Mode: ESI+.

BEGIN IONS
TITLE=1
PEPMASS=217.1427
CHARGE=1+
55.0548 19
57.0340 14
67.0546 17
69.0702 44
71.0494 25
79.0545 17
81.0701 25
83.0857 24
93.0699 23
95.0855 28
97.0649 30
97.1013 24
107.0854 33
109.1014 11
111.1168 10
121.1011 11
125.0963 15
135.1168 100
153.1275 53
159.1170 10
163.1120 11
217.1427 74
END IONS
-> Composition C11H21O4+; not identified further. Retention 3.6 min.
Peaks: 55.0548 = C4H7+; 57.0340 = C3H5O+; 67.0546 = C5H7+; 69.0702 = C5H9+; 71.0494 = C4H7O+; 79.0545 = C6H7+; 81.0701 = C6H9+; 83.0857 = C6H11+; 93.0699 = C7H9+; 95.0855 = C7H11+; 97.0649 = C6H9O+; 97.1013 = C7H13+; 107.0854 = C8H11+; 109.1014 = C8H13+; 111.1168 = C8H15+; 153.1275 = C10H17O+ (CH2O2 + H2O lost); 163.1120 = C11H15O+ (3 H2O lost); 217.1427 = C11H21O4+ precursor

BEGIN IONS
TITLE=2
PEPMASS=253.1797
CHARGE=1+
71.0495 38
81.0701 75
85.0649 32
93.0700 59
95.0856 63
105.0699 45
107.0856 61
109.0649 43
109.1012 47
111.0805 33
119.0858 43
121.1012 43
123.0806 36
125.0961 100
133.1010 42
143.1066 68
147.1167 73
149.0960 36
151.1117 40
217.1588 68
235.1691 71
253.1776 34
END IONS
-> Composition C15H25O3+; not identified further. Retention 3.6 min.
Peaks: 71.0495 = C4H7O+; 81.0701 = C6H9+; 85.0649 = C5H9O+; 93.0700 = C7H9+; 95.0856 = C7H11+; 105.0699 = C8H9+; 107.0856 = C8H11+; 109.0649 = C7H9O+; 109.1012 = C8H13+; 111.0805 = C7H11O+; 119.0858 = C9H11+; 143.1066 = C8H15O2+; 147.1167 = C11H15+; 149.0960 = C10H13O+; 151.1117 = C10H15O+; 217.1588 = C15H21O+ (2 H2O lost); 235.1691 = C15H23O2+ (H2O lost); 253.1776 = C15H25O3+ precursor

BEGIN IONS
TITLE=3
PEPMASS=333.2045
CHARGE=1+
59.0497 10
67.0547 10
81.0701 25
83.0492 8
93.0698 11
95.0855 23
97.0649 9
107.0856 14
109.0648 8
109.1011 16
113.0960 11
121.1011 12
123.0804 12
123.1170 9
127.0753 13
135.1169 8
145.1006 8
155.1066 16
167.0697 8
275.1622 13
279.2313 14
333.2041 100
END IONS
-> Composition C20H29O4+; not identified further. Retention 3.6 min.
Peaks: 59.0497 = C3H7O+; 67.0547 = C5H7+; 81.0701 = C6H9+; 83.0492 = C5H7O+; 93.0698 = C7H9+; 95.0855 = C7H11+; 97.0649 = C6H9O+; 107.0856 = C8H11+; 109.0648 = C7H9O+; 109.1011 = C8H13+; 113.0960 = C7H13O+; 123.1170 = C9H15+; 127.0753 = C7H11O2+; 145.1006 = C11H13+; 155.1066 = C9H15O2+; 167.0697 = C9H11O3+; 333.2041 = C20H29O4+ precursor

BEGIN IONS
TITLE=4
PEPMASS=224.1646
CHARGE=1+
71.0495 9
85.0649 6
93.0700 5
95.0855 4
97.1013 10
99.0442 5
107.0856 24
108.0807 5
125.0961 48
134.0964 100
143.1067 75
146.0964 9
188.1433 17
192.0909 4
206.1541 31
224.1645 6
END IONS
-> Composition C13H22NO2+; not identified further. Retention 3.7 min.
Peaks: 71.0495 = C4H7O+; 85.0649 = C5H9O+; 93.0700 = C7H9+; 95.0855 = C7H11+; 97.1013 = C7H13+; 99.0442 = C5H7O2+; 107.0856 = C8H11+; 108.0807 = C7H10N+; 134.0964 = C9H12N+ (C4H10O2 lost); 143.1067 = C8H15O2+ (C5H7N lost); 146.0964 = C10H12N+ (C3H10O2 lost); 188.1433 = C13H18N+ (2 H2O lost); 206.1541 = C13H20NO+ (H2O lost); 224.1645 = C13H22NO2+ precursor

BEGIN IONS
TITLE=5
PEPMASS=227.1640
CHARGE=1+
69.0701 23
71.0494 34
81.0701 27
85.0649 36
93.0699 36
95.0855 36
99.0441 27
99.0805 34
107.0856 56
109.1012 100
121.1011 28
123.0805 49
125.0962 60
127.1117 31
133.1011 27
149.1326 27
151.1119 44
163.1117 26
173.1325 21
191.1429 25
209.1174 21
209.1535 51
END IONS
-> Composition C13H23O3+; not identified further. Retention 3.7 min.
Peaks: 69.0701 = C5H9+; 71.0494 = C4H7O+; 81.0701 = C6H9+; 85.0649 = C5H9O+; 93.0699 = C7H9+; 95.0855 = C7H11+; 99.0441 = C5H7O2+; 99.0805 = C6H11O+; 107.0856 = C8H11+; 109.1012 = C8H13+; 127.1117 = C8H15O+; 149.1326 = C11H17+ (C2H6O3 lost); 151.1119 = C10H15O+ (C3H8O2 lost); 163.1117 = C11H15O+ (C2H8O2 lost); 173.1325 = C13H17+ (3 H2O lost); 191.1429 = C13H19O+ (2 H2O lost); 209.1535 = C13H21O2+ (H2O lost)

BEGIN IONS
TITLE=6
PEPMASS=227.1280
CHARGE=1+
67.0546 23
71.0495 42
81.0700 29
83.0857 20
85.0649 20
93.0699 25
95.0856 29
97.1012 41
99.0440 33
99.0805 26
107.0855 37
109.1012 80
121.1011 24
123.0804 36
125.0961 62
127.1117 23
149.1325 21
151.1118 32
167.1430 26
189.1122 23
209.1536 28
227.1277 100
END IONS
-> Composition C12H19O4+; not identified further. Retention 3.7 min.
Peaks: 67.0546 = C5H7+; 71.0495 = C4H7O+; 81.0700 = C6H9+; 83.0857 = C6H11+; 85.0649 = C5H9O+; 93.0699 = C7H9+; 95.0856 = C7H11+; 97.1012 = C7H13+; 99.0440 = C5H7O2+; 99.0805 = C6H11O+; 107.0855 = C8H11+; 109.1012 = C8H13+; 127.1117 = C8H15O+; 149.1325 = C11H17+ (CH2O4 lost); 151.1118 = C10H15O+ (C2H4O3 lost); 189.1122 = C9H17O4+ (C3H2 lost); 227.1277 = C12H19O4+ precursor

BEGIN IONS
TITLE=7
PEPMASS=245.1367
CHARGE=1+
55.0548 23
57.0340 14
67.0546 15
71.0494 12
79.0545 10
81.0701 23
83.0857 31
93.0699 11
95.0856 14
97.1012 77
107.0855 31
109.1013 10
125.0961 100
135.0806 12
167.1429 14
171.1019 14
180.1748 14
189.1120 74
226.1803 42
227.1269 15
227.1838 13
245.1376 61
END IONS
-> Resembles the [M+H]+ spectrum of Diethyl 2-methyl-3-oxosuccinate (CCOC(=O)C(=O)C(C)C(=O)OCC, m/z 203.0914); the precursor differs by +C3H6. Formula C12H20O5, [M+H]+. Treat the relationship as a lead only. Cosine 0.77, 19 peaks. Retention 3.7 min.
Peaks: 55.0548 = C4H7+; 57.0340 = C3H5O+; 67.0546 = C5H7+; 71.0494 = C4H7O+; 79.0545 = C6H7+; 81.0701 = C6H9+; 83.0857 = C6H11+; 93.0699 = C7H9+; 97.1012 = C7H13+; 107.0855 = C8H11+; 109.1013 = C8H13+; 135.0806 = C9H11O+; 167.1429 = C11H19O+ (CH2O4 lost); 171.1019 = C9H15O3+ (C3H6O2 lost); 189.1120 = C9H17O4+ (C3H4O lost); 245.1376 = C12H21O5+ precursor

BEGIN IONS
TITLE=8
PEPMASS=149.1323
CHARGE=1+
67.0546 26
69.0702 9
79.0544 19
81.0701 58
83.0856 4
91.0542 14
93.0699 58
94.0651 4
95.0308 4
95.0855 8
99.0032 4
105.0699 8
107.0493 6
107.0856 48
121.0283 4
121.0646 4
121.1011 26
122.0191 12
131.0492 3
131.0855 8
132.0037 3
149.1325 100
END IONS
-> Composition C11H17+; not identified further. Retention 3.8 min.
Peaks: 67.0546 = C5H7+ (C6H10 lost); 69.0702 = C5H9+ (C6H8 lost); 79.0544 = C6H7+ (C5H10 lost); 81.0701 = C6H9+ (C5H8 lost); 83.0856 = C6H11+ (C5H6 lost); 91.0542 = C7H7+ (C4H10 lost); 93.0699 = C7H9+ (C4H8 lost); 95.0855 = C7H11+ (C4H6 lost); 105.0699 = C8H9+ (C3H8 lost); 107.0856 = C8H11+ (C3H6 lost); 149.1325 = C11H17+ precursor

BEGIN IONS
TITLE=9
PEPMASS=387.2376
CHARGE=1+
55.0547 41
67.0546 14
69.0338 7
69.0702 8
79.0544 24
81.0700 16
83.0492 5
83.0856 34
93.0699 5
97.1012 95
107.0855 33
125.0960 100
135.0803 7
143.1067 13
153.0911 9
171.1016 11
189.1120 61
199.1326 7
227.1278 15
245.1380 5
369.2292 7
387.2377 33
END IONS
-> Composition C20H35O7+; not identified further. Retention 3.8 min.
Peaks: 55.0547 = C4H7+; 67.0546 = C5H7+; 69.0338 = C4H5O+; 69.0702 = C5H9+; 79.0544 = C6H7+; 81.0700 = C6H9+; 83.0492 = C5H7O+; 83.0856 = C6H11+; 93.0699 = C7H9+; 97.1012 = C7H13+; 107.0855 = C8H11+; 135.0803 = C9H11O+; 143.1067 = C8H15O2+; 153.0911 = C9H13O2+; 171.1016 = C9H15O3+; 189.1120 = C9H17O4+; 199.1326 = C11H19O3+; 227.1278 = C12H19O4+; 245.1380 = C12H21O5+; 369.2292 = C20H33O6+ (H2O lost); 387.2377 = C20H35O7+ precursor

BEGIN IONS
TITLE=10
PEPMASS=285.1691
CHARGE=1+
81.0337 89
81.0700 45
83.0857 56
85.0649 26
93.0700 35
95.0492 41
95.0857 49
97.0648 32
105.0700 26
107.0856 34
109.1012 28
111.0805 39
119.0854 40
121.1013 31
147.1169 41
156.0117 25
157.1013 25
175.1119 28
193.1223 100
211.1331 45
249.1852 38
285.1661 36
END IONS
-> Composition C15H25O5+; not identified further. Retention 3.8 min.
Peaks: 81.0337 = C5H5O+; 81.0700 = C6H9+; 83.0857 = C6H11+; 85.0649 = C5H9O+; 93.0700 = C7H9+; 95.0492 = C6H7O+; 95.0857 = C7H11+; 97.0648 = C6H9O+; 105.0700 = C8H9+; 107.0856 = C8H11+; 109.1012 = C8H13+; 111.0805 = C7H11O+; 119.0854 = C9H11+; 147.1169 = C11H15+; 157.1013 = C12H13+; 175.1119 = C12H15O+; 193.1223 = C12H17O2+ (C3H8O3 lost); 211.1331 = C12H19O3+ (C3H6O2 lost)

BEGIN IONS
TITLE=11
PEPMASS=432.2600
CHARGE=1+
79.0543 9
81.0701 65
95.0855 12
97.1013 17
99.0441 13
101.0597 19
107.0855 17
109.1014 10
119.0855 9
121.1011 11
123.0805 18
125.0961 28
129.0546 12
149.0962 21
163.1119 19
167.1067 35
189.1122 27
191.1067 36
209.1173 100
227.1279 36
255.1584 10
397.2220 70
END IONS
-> C21H38NO8+; most likely C21H34O8 as [M+NH4]+. No structure assigned. Retention 3.8 min.
Peaks: 79.0543 = C6H7+; 81.0701 = C6H9+; 95.0855 = C7H11+; 97.1013 = C7H13+; 99.0441 = C5H7O2+; 101.0597 = C5H9O2+; 107.0855 = C8H11+; 109.1014 = C8H13+; 119.0855 = C9H11+; 129.0546 = C6H9O3+; 149.0962 = C10H13O+; 163.1119 = C11H15O+; 167.1067 = C10H15O2+; 189.1122 = C9H17O4+; 191.1067 = C12H15O2+; 209.1173 = C12H17O3+; 227.1279 = C12H19O4+; 255.1584 = C14H23O4+; 397.2220 = C21H33O7+ (H2O + NH3 lost)

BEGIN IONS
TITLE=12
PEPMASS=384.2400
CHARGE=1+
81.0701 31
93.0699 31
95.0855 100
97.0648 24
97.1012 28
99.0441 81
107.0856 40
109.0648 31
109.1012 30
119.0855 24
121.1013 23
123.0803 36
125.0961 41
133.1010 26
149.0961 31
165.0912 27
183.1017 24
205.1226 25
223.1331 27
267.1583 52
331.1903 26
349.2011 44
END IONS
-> C20H34NO6+; most likely C20H30O6 as [M+NH4]+. No structure assigned. Retention 3.9 min.
Peaks: 81.0701 = C6H9+; 93.0699 = C7H9+; 95.0855 = C7H11+; 97.0648 = C6H9O+; 97.1012 = C7H13+; 99.0441 = C5H7O2+; 107.0856 = C8H11+; 109.0648 = C7H9O+; 109.1012 = C8H13+; 119.0855 = C9H11+; 149.0961 = C10H13O+; 165.0912 = C10H13O2+; 183.1017 = C10H15O3+; 205.1226 = C13H17O2+; 223.1331 = C13H19O3+; 267.1583 = C15H23O4+; 331.1903 = C20H27O4+ (2 H2O + NH3 lost); 349.2011 = C20H29O5+ (H2O + NH3 lost)

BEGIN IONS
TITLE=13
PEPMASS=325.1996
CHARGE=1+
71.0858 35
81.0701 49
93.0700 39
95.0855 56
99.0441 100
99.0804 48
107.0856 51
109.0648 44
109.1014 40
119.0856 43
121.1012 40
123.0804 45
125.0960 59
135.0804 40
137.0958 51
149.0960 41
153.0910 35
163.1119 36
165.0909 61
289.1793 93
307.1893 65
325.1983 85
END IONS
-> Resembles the [M+H-H2O]+ spectrum of FA 18:3;O2 (m/z 293.2111); the precursor differs by +O2. Ion formula C18H29O5+. The link is tentative. Retention 3.9 min.
Peaks: 81.0701 = C6H9+; 93.0700 = C7H9+; 95.0855 = C7H11+; 99.0441 = C5H7O2+; 107.0856 = C8H11+; 109.0648 = C7H9O+; 109.1014 = C8H13+; 119.0856 = C9H11+; 135.0804 = C9H11O+; 137.0958 = C9H13O+; 149.0960 = C10H13O+; 153.0910 = C9H13O2+; 163.1119 = C11H15O+; 165.0909 = C10H13O2+; 307.1893 = C18H27O4+ (H2O lost); 325.1983 = C18H29O5+ precursor

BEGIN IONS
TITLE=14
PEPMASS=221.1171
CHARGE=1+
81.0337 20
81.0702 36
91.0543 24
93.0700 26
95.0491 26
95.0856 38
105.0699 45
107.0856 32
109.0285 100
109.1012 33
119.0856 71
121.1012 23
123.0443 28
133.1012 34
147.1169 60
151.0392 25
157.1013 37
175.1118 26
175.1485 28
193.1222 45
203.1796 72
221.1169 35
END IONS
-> Composition C13H17O3+; not identified further. Retention 3.9 min.
Peaks: 81.0337 = C5H5O+; 81.0702 = C6H9+; 91.0543 = C7H7+; 93.0700 = C7H9+; 95.0491 = C6H7O+; 95.0856 = C7H11+; 105.0699 = C8H9+; 107.0856 = C8H11+; 109.0285 = C6H5O2+; 109.1012 = C8H13+; 119.0856 = C9H11+; 123.0443 = C7H7O2+ (C6H10O lost); 147.1169 = C11H15+ (C2H2O3 lost); 151.0392 = C8H7O3+ (C5H10 lost); 157.1013 = C12H13+ (CH2O2 + H2O lost); 175.1118 = C12H15O+ (CH2O2 lost); 193.1222 = C12H17O2+ (CO lost); 221.1169 = C13H17O3+ precursor
Candidates for C13H18O4 [M+H-H2O]+, with the chance of each: 8-(5-formylfuran-2-yl)octanoic acid, O=Cc1ccc(CCCCCCCC(=O)O)o1: 0.37; none of these: 0.63

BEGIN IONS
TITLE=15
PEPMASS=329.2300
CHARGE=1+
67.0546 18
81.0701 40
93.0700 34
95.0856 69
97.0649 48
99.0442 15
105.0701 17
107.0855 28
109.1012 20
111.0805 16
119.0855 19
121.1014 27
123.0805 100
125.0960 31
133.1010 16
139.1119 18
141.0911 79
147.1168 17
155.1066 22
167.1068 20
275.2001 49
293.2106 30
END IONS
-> Composition C18H33O5+; not identified further. Retention 3.9 min.
Peaks: 67.0546 = C5H7+; 81.0701 = C6H9+; 93.0700 = C7H9+; 95.0856 = C7H11+; 97.0649 = C6H9O+; 99.0442 = C5H7O2+; 105.0701 = C8H9+; 107.0855 = C8H11+; 109.1012 = C8H13+; 111.0805 = C7H11O+; 119.0855 = C9H11+; 139.1119 = C9H15O+; 141.0911 = C8H13O2+; 147.1168 = C11H15+; 155.1066 = C9H15O2+; 167.1068 = C10H15O2+; 275.2001 = C18H27O2+ (3 H2O lost); 293.2106 = C18H29O3+ (2 H2O lost)

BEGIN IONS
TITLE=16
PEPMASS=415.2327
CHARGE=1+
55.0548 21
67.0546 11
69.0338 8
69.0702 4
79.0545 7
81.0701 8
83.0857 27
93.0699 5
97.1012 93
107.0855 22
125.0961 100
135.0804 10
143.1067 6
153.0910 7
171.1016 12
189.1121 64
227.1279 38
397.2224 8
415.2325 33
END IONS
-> Composition C21H35O8+; not identified further. Retention 3.9 min.
Peaks: 55.0548 = C4H7+; 67.0546 = C5H7+; 69.0338 = C4H5O+; 69.0702 = C5H9+; 79.0545 = C6H7+; 81.0701 = C6H9+; 83.0857 = C6H11+; 93.0699 = C7H9+; 97.1012 = C7H13+; 107.0855 = C8H11+; 135.0804 = C9H11O+; 143.1067 = C8H15O2+; 153.0910 = C9H13O2+; 171.1016 = C9H15O3+; 189.1121 = C9H17O4+; 227.1279 = C12H19O4+; 397.2224 = C21H33O7+ (H2O lost); 415.2325 = C21H35O8+ precursor

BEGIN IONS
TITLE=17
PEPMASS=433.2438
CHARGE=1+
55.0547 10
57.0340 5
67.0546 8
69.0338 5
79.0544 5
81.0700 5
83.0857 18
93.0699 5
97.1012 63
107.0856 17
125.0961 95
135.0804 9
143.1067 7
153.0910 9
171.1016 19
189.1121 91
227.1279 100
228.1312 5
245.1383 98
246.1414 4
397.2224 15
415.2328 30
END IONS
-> Ion formula probably C21H37O9+. Retention 3.9 min.
Peaks: 55.0547 = C4H7+; 57.0340 = C3H5O+; 67.0546 = C5H7+; 69.0338 = C4H5O+; 79.0544 = C6H7+; 81.0700 = C6H9+; 83.0857 = C6H11+; 93.0699 = C7H9+; 97.1012 = C7H13+; 107.0856 = C8H11+; 135.0804 = C9H11O+; 143.1067 = C8H15O2+; 153.0910 = C9H13O2+; 171.1016 = C9H15O3+; 189.1121 = C9H17O4+; 227.1279 = C12H19O4+; 245.1383 = C12H21O5+; 397.2224 = C21H33O7+ (2 H2O lost); 415.2328 = C21H35O8+ (H2O lost)

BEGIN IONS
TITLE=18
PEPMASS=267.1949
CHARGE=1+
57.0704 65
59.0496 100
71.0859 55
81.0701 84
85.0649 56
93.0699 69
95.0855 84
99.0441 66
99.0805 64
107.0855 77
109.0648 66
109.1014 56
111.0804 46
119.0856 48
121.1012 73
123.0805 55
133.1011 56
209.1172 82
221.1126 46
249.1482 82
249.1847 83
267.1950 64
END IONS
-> C16H27O3+; most likely C16H26O3 as [M+H]+. No structure assigned. Retention 4.0 min.
Peaks: 57.0704 = C4H9+; 59.0496 = C3H7O+; 71.0859 = C5H11+; 81.0701 = C6H9+; 85.0649 = C5H9O+; 93.0699 = C7H9+; 95.0855 = C7H11+; 99.0441 = C5H7O2+; 99.0805 = C6H11O+; 107.0855 = C8H11+; 109.0648 = C7H9O+; 109.1014 = C8H13+; 111.0804 = C7H11O+; 119.0856 = C9H11+; 209.1172 = C12H17O3+ (C4H10 lost); 249.1847 = C16H25O2+ (H2O lost); 267.1950 = C16H27O3+ precursor

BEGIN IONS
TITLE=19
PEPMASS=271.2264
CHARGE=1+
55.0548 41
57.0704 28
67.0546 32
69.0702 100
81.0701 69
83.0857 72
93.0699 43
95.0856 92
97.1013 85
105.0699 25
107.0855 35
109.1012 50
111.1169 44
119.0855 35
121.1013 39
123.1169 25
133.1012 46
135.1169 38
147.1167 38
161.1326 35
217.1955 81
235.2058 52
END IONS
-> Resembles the [M+H]+ spectrum of Nephrosteranic acid (CCCCCCCCCCCC1OC(=O)C(C)C1C(=O)O, m/z 299.2217); the precursor differs by -CO. Ion C16H31O3+, neutral C16H30O3. Treat the relationship as a lead only. Retention 4.0 min.
Peaks: 55.0548 = C4H7+; 57.0704 = C4H9+; 67.0546 = C5H7+; 69.0702 = C5H9+; 81.0701 = C6H9+; 83.0857 = C6H11+; 93.0699 = C7H9+; 95.0856 = C7H11+; 97.1013 = C7H13+; 105.0699 = C8H9+; 107.0855 = C8H11+; 109.1012 = C8H13+; 119.0855 = C9H11+; 123.1169 = C9H15+; 147.1167 = C11H15+; 217.1955 = C16H25+ (3 H2O lost); 235.2058 = C16H27O+ (2 H2O lost)

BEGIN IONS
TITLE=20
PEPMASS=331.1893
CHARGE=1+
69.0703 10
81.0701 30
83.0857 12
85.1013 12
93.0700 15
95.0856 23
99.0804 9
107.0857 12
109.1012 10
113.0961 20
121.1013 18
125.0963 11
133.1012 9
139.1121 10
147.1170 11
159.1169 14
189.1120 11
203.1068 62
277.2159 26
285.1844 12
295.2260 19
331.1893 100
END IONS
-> Composition C20H27O4+; not identified further. Retention 4.0 min.
Peaks: 69.0703 = C5H9+; 81.0701 = C6H9+; 83.0857 = C6H11+; 85.1013 = C6H13+; 93.0700 = C7H9+; 95.0856 = C7H11+; 99.0804 = C6H11O+; 107.0857 = C8H11+; 109.1012 = C8H13+; 113.0961 = C7H13O+; 139.1121 = C9H15O+; 147.1170 = C11H15+; 159.1169 = C12H15+; 189.1120 = C9H17O4+; 203.1068 = C13H15O2+; 285.1844 = C19H25O2+ (CH2O2 lost); 331.1893 = C20H27O4+ precursor

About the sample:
Source: Homo sapiens
MS platform: Q Exactive
Sample: extract: ethanol-water (9:1); method: C18 positive ESI, Q Exactive; clinical group: healthy; material: anal region
Dataset: Amerindians UrbanizationGradient
